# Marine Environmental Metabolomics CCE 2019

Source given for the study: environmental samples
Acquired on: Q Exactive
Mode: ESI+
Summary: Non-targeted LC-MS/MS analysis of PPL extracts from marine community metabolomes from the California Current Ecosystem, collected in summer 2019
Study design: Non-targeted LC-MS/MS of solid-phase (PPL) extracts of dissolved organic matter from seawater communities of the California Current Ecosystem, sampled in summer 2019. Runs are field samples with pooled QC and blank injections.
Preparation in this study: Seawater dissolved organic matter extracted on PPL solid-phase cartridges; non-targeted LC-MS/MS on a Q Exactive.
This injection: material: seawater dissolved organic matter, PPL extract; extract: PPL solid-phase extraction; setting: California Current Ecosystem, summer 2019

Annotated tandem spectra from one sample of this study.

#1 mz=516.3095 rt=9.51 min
86.0970 (0.211) "C5H12N+" / 93.0704 (0.043) "C7H9+" / 95.0497 (0.038) / 95.0860 (0.036) / 104.1075 (0.788) "C5H14NO+" / 105.0703 (0.033) / 107.0865 (0.042) "C8H11+" / 109.0650 (0.041) "C7H9O+" / 121.0652 (0.033) / 123.0807 (0.037) / 125.0000 (0.072) "C2H6O4P+" / 145.1014 (0.034) / 147.0807 (0.041) "C10H11O+" / 157.1014 (0.037) / 159.1168 (0.033) / 184.0735 (1.000) "C5H15NO4P+" / 498.2988 (0.066) "C26H45NO6P+ (H2O lost)" / 516.3154 (0.127) "C26H47NO7P+ precursor"
Annotation: Fragments are those of a lysophosphatidylcholine. Mass fits LPC 18:4, C26H46NO7P, as [M+H]+. Double-bond position and branching are not determined.

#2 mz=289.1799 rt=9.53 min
145.1013 (0.203) "C11H13+" / 157.1014 (0.197) "C12H13+" / 159.1168 (0.215) "C12H15+" / 169.1009 (0.197) "C13H13+" / 171.1169 (0.318) "C13H15+" / 173.0962 (0.210) "C12H13O+" / 175.0757 (0.288) "C11H11O2+" / 183.1171 (0.218) "C14H15+" / 187.1118 (0.298) "C13H15O+" / 211.1116 (0.285) "C15H15O+ (C3H10O2 lost)" / 215.1066 (0.284) "C14H15O2+ (C4H10O lost)" / 229.1226 (0.479) "C15H17O2+ (C3H8O lost)" / 229.1581 (0.252) / 231.1380 (0.338) "C15H19O2+ (C3H6O lost)" / 243.1740 (0.222) / 257.1170 (0.285) / 271.1697 (0.490) "C18H23O2+ (H2O lost)" / 289.1801 (1.000) "C18H25O3+ precursor"
Annotation: Composition C18H25O3+; not identified further.

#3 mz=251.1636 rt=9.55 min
105.0703 (0.020) / 119.0858 (0.036) / 131.0857 (0.112) "C10H11+" / 145.1013 (0.147) "C11H13+" / 147.1170 (0.021) / 173.1326 (0.593) "C13H17+ (C2H6O3 lost)" / 191.1431 (0.100) "C13H19O+ (C2H4O2 lost)" / 219.1380 (1.000) "C14H19O2+ (CH4O lost)" / 251.1627 (0.101) "C15H23O3+ precursor"
Annotation: Likely formula C15H22O3 ([M+H]+, ion C15H23O3+).
Chance of each structure for C15H22O3 [M+H]+: C=C1C2CCC(C)(C)C1CCC(=O)C2C(=O)OC, p=0.06 | 3-(2-adamantyl)-2-(methoxymethyl)prop-2-enoic acid, COCC(=CC1C2CC3CC(C2)CC1C3)C(=O)O, p=0.04 | something else, p=0.90

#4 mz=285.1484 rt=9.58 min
81.0704 (0.059) "C6H9+" / 95.0860 (0.064) "C7H11+" / 107.0862 (0.050) "C8H11+" / 119.0857 (0.057) "C9H11+" / 157.1013 (0.053) "C12H13+" / 183.1169 (0.061) "C14H15+" / 193.1227 (0.121) "C12H17O2+ (C6H4O lost)" / 197.0960 (0.059) "C14H13O+ (C4H8O2 lost)" / 197.1329 (0.065) "C15H17+ (C3H4O3 lost)" / 211.1124 (0.065) "C15H15O+ (C3H6O2 lost)" / 211.1490 (0.050) "C16H19+ (C2H2O3 lost)" / 225.0914 (0.056) "C15H13O2+ (C3H8O lost)" / 225.1275 (0.127) "C16H17O+ (C2H4O2 lost)" / 225.1484 (0.070) / 226.2527 (0.075) / 229.0859 (1.000) "C14H13O3+ (C4H8 lost)" / 267.1400 (0.070) "C18H19O2+ (H2O lost)" / 285.1487 (0.244) "C18H21O3+ precursor"
Annotation: Composition C18H21O3+; not identified further.

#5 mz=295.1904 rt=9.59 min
83.0861 (0.094) "C6H11+" / 85.0290 (0.765) "C4H5O2+" / 101.0238 (0.305) "C4H5O3+" / 121.1014 (0.075) "C9H13+" / 133.1013 (0.120) "C10H13+" / 137.0598 (0.073) "C8H9O2+" / 139.1118 (0.215) "C9H15O+" / 161.0961 (0.113) "C11H13O+" / 165.0546 (0.107) "C9H9O3+" / 175.1118 (0.328) "C12H15O+" / 179.1066 (0.086) "C11H15O2+" / 193.1224 (0.293) "C12H17O2+" / 195.1743 (0.048) "C13H23O+" / 203.1067 (0.144) / 221.1172 (1.000) "C13H17O3+ (C4H10O lost)" / 239.1277 (0.228) / 249.1848 (0.049) / 295.1911 (0.198) "C17H27O4+ precursor"
Annotation: Likely formula C17H26O4 ([M+H]+, ion C17H27O4+).

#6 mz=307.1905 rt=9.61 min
107.0858 (0.395) "C8H11+" / 119.0860 (0.440) "C9H11+" / 121.1016 (0.491) "C9H13+" / 131.0858 (0.402) "C10H11+" / 145.1013 (0.450) "C11H13+" / 159.1169 (0.506) "C12H15+" / 167.0705 (0.814) / 173.0966 (0.444) "C12H13O+" / 173.1327 (0.417) / 187.1118 (0.588) "C13H15O+" / 189.1274 (0.448) "C13H17O+" / 201.1275 (0.410) "C14H17O+" / 215.1074 (0.521) / 229.1225 (0.378) "C15H17O2+ (C3H10O2 lost)" / 247.1326 (0.497) / 271.1697 (0.373) "C18H23O2+ (2 H2O lost)" / 289.1799 (1.000) "C18H25O3+ (H2O lost)" / 307.1903 (0.497) "C18H27O4+ precursor"
Annotation: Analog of parthenolide (C=C1C(=O)OC2C1CCC(C)=CCCC1(C)OC21); mass difference +58.0419, +C3H6O. (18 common, 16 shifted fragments) That gives C18H26O4 ([M+H]+). Treat the relationship as a lead only.

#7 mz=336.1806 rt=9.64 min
145.1013 (0.041) "C11H13+" / 157.1010 (0.051) "C12H13+" / 171.1167 (0.061) "C13H15+" / 173.0968 (0.044) "C12H13O+" / 185.1328 (0.046) "C14H17+" / 199.1119 (0.115) "C14H15O+" / 213.1275 (0.143) "C15H17O+" / 215.1433 (0.043) "C15H19O+" / 217.1223 (0.055) "C14H17O2+" / 227.1068 (0.137) "C15H15O2+" / 241.1225 (0.140) "C16H17O2+ (C2H9NO3 lost)" / 259.1329 (0.128) "C16H19O3+ (C2H7NO2 lost)" / 273.1855 (0.087) / 287.1281 (1.000) "C17H19O4+ (CH7NO lost)" / 301.1802 (0.130) / 305.1385 (0.562) "C17H21O5+ (CH5N lost)" / 319.1545 (0.459) "C18H23O5+ (NH3 lost)" / 319.1906 (0.104)
Annotation: Likely formula C18H22O5 ([M+NH4]+, ion C18H26NO5+).

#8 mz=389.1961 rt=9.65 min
93.0708 (0.324) "C7H9+" / 107.0862 (0.323) "C8H11+" / 119.0859 (0.320) "C9H11+" / 133.1014 (0.383) "C10H13+" / 145.1013 (0.321) "C11H13+" / 157.1011 (0.335) "C12H13+" / 171.1170 (0.331) "C13H15+" / 209.1336 (0.332) "C16H17+" / 269.1542 (0.478) "C18H21O2+" / 279.1381 (0.401) "C19H19O2+" / 283.1699 (0.347) "C19H23O2+" / 297.1491 (0.381) "C19H21O3+ (C3H8O3 lost)" / 311.1644 (0.494) "C20H23O3+ (C2H6O3 lost)" / 329.1751 (0.334) "C20H25O4+ (C2H4O2 lost)" / 357.1700 (0.412) "C21H25O5+ (CH4O lost)" / 371.1787 (0.312) / 371.2253 (0.430) / 389.1952 (1.000) "C22H29O6+ precursor"
Annotation: Composition C22H29O6+; not identified further.
